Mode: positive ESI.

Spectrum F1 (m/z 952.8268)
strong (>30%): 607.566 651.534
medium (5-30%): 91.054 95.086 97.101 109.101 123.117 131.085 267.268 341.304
Fragments: 651.534 C43H71O4+, 607.566 C39H75O4+, 109.101 C8H13+, 95.086 C7H11+. [M+NH4]+ of TG 58:6, C61H106O6 (rule-based lipid annotation). Sum composition; the individual chains are not resolved. Observed at 71.8 min.

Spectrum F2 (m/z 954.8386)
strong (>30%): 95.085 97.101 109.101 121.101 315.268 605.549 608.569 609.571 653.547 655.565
Fragment formulas: 655.565 C43H75O4+, 653.547 C43H73O4+, 605.549 C39H73O4+, 95.085 C7H11+. Ion formula C61H112NO6+; adduct and structure open. (p = 1.00). Observed at 71.8 min.

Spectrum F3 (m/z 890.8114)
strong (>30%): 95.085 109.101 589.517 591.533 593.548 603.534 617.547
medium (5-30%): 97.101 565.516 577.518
Main product ions: 603.534 C39H71O4+, 591.533 C38H71O4+. Level 3: TG 53:2 | C56H104O6 | [M+NH4]+. Only the total of carbons and double bonds is known. Observed at 71.9 min.

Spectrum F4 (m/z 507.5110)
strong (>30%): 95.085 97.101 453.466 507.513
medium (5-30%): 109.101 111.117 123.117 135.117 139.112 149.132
Assigned ions: 453.466 C30H61O2+, 95.085 C7H11+. Tentative composition C34H67O2+. (p = 0.52). Observed at 72.2 min.

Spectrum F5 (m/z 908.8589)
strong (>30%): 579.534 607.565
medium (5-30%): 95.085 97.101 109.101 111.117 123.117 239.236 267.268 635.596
Assigned ions: 635.596 C41H79O4+, 607.565 C39H75O4+, 579.534 C37H71O4+, 109.101 C8H13+, 97.101 C7H13+, 95.085 C7H11+. Level 3: TG 54:0 | C57H110O6 | [M+NH4]+. Observed at 73.4 min.

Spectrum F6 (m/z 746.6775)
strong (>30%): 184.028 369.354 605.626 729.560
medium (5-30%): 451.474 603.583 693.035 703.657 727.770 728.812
CE 24:4, C51H84O2, [M+NH4]+; cholesteryl ester by its class-specific fragments. Double-bond position and branching are not determined. Observed at 73.9 min.

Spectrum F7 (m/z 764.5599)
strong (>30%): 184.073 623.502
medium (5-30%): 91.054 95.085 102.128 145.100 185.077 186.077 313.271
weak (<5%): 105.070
Peaks explained: 184.073 C5H15NO4P+, 102.128 C6H16N+, 95.085 C7H11+, 91.054 C7H7+. ether phosphatidylcholine; PC O-36:6; C44H78NO7P; [M+H]+. Only the total of carbons and double bonds is known. Observed at 78.5 min.

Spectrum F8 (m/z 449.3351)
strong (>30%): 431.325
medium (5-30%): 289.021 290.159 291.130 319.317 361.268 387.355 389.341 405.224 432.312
Main product ions: 432.312 C26H42NO4+, 431.325 C26H43N2O3+. Ion formula C26H45N2O4+; adduct and structure open. (p = 0.95). Observed at 86.1 min.

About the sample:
Source: Mus musculus
Acquired on: LTQ Orbitrap Velos
Study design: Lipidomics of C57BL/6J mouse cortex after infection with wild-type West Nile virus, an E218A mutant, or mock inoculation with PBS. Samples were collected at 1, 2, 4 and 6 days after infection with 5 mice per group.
Sample: treatment: wild-type West Nile virus; method: LC-MS/MS lipidomics, positive mode, C18 150 mm; time: 6 days; material: brain cortex; extract: MPLEx chloroform/methanol, lipid phase; strain: C57BL/6J
Study: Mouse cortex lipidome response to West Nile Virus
